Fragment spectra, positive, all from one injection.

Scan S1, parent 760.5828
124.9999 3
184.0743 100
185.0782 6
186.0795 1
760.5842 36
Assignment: Likely formula C42H82NO8P ([M+H]+, ion C42H83NO8P+). Confidence 0.98. Elutes at 822 s.

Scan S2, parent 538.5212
83.0476 3
135.1173 4 C10H15+
252.2665 12 C17H34N+
264.2668 75 C18H34N+
265.2705 20
282.2817 18 C18H36NO+
283.2829 5
459.9052 4
502.5018 11 C34H64NO+ (2 H2O lost)
503.5018 4
520.5089 100 C34H66NO2+ (H2O lost)
521.5126 34
522.5070 8
535.4401 3
Assignment: Lipid: Cer 18:1;O2/16:0 (C34H67NO3, [M+H]+). Elutes at 827 s.

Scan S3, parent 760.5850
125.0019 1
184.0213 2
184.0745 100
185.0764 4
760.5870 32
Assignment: Likely formula C42H82NO8P ([M+H]+, ion C42H83NO8P+). Confidence 0.96. Elutes at 833 s.

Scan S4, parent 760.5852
124.9989 5 C2H6O4P+
184.0743 100
185.0786 6
760.5848 38 C42H83NO8P+ precursor
Assignment: Likely formula C42H82NO8P ([M+H]+, ion C42H83NO8P+). Confidence 0.96. Elutes at 833 s.

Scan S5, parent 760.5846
124.9996 4 C2H6O4P+
184.0245 1
184.0744 100
185.0764 8
186.0803 1
760.5868 51 C42H83NO8P+ precursor
Assignment: PC 34:1, C42H82NO8P, [M+H]+; phosphatidylcholine by its class-specific fragments. Only the total of carbons and double bonds is known. Elutes at 836 s.

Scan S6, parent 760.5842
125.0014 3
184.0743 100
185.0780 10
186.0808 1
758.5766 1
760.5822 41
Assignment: [M+H]+ of PC 34:1, C42H82NO8P (rule-based lipid annotation). Elutes at 830 s.

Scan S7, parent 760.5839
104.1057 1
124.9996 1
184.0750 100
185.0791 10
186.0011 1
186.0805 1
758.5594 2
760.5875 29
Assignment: Fragments are those of a phosphatidylcholine. Mass fits PC 34:1, C42H82NO8P, as [M+H]+. Sum composition; the individual chains are not resolved. Elutes at 834 s.

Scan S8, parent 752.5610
93.0716 17 C7H9+
95.0835 20
121.1013 17 C9H13+
201.1630 14 C15H21+
203.1813 14 C15H23+
361.2779 82
362.2825 34
389.2944 12
392.2930 40
484.2843 15 C25H43NO6P+
611.5444 31 C41H71O3+ (C2H8NO4P lost)
612.5366 15 C40H70NO3+ (C3H9O4P lost)
750.5413 20
752.5598 100 C43H79NO7P+ precursor
Assignment: The ion is C43H79NO7P+. Likely class: Glycerophospholipids. Confidence 0.98. Elutes at 830 s.

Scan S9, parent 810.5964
124.9994 5 C2H6O4P+
146.9817 6
184.0741 100 C5H15NO4P+
185.0787 16
186.0813 4
496.1579 2
603.5247 3
604.5231 4
625.5123 6 C34H74O7P+ (C12H11NO lost)
626.5295 4
749.5015 11
750.5198 3
808.5764 31
810.6027 44 C46H85NO8P+ precursor
Assignment: Likely formula C46H84NO8P ([M+H]+, ion C46H85NO8P+). Confidence 0.91. Elutes at 828 s.

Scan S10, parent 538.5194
252.2706 19 C17H34N+
253.2747 6
256.2712 9
264.2701 100 C18H34N+
265.2725 20
266.2746 3
282.2827 19
450.4451 4
502.5014 8 C34H64NO+ (2 H2O lost)
520.3057 4
520.4313 3
520.5111 98 C34H66NO2+ (H2O lost)
521.5109 34
522.5219 8
Assignment: Level 3: Cer 18:1;O2/16:0 | C34H67NO3 | [M+H]+. Double-bond positions are not determined. Elutes at 827 s.

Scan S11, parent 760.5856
86.0963 1
125.0005 2
184.0734 100 C5H15NO4P+
185.0773 5
186.0797 2
760.5832 49 C42H83NO8P+ precursor
Assignment: Level 3: PC 34:1 | C42H82NO8P | [M+H]+. Elutes at 826 s.

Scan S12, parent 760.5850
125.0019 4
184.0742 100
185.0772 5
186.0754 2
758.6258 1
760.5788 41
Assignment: Fragments are those of a phosphatidylcholine. Mass fits PC 34:1, C42H82NO8P, as [M+H]+. Sum composition; the individual chains are not resolved. Elutes at 829 s.

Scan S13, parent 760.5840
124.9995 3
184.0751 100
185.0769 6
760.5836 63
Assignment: Likely formula C42H82NO8P ([M+H]+, ion C42H83NO8P+). Likely class: Glycerophospholipids. Confidence 0.96. Elutes at 821 s.

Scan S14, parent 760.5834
125.0011 4 C2H6O4P+
184.0745 100
185.0775 6
186.0801 1
757.5491 1
760.5846 35 C42H83NO8P+ precursor
Assignment: Fragments are those of a phosphatidylcholine. Mass fits PC 34:1, C42H82NO8P, as [M+H]+. Elutes at 827 s.

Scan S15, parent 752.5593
81.0692 6 C6H9+
131.0855 7 C10H11+
184.0728 5 C5H15NO4P+
361.2761 53 C23H37O3+
362.2774 22
364.2556 6
389.3160 7 C22H46O3P+
392.2903 42 C20H43NO4P+
484.2801 22 C25H43NO6P+
611.5444 22 C41H71O3+ (C2H8NO4P lost)
612.5579 11
613.5562 7 C41H73O3+ (C2H6NO4P lost)
750.5409 14
752.5585 100 C43H79NO7P+ precursor
Assignment: The ion is C43H79NO7P+. Likely class: Glycerophospholipids. Confidence 0.97. Elutes at 822 s.

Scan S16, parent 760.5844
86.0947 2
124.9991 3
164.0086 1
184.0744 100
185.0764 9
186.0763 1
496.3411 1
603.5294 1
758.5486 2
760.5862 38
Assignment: PC 34:1, C42H82NO8P, [M+H]+; phosphatidylcholine by its class-specific fragments. Only the total of carbons and double bonds is known. Elutes at 836 s.

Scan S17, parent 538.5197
95.0841 4
252.2663 9
253.2754 3
256.2728 2
262.2599 2
264.2702 78 C18H34N+
265.2736 10
282.2795 16 C18H36NO+
502.4961 11 C34H64NO+ (2 H2O lost)
503.5095 4
520.5103 100 C34H66NO2+ (H2O lost)
521.4567 4
521.5131 25
522.5146 5
Assignment: Fragments are those of a ceramide. Mass fits Cer 18:1;O2/16:0, C34H67NO3, as [M+H]+. Double-bond positions are not determined. Elutes at 829 s.

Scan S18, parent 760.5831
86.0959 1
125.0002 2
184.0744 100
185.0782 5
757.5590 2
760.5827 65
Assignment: Level 3: PC 34:1 | C42H82NO8P | [M+H]+. Only the total of carbons and double bonds is known. Elutes at 832 s.

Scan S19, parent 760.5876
86.0938 2
124.9990 2
184.0350 1
184.0741 100 C5H15NO4P+
185.0767 4
757.5587 1
760.5850 31 C42H83NO8P+ precursor
Assignment: Fragments are those of a phosphatidylcholine. Mass fits PC 34:1, C42H82NO8P, as [M+H]+. Elutes at 828 s.

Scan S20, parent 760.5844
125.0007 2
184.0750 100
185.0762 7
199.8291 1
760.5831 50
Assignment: Likely formula C42H82NO8P ([M+H]+, ion C42H83NO8P+). Likely class: Glycerophospholipids. Confidence 0.96. Elutes at 831 s.

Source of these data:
Sample origin: Mus musculus
MS platform: maXis
Preparation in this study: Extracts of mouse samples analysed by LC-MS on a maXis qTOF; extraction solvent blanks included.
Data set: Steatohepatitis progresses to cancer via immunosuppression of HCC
Keywords: HCC, NAFLD, NASH
Accession: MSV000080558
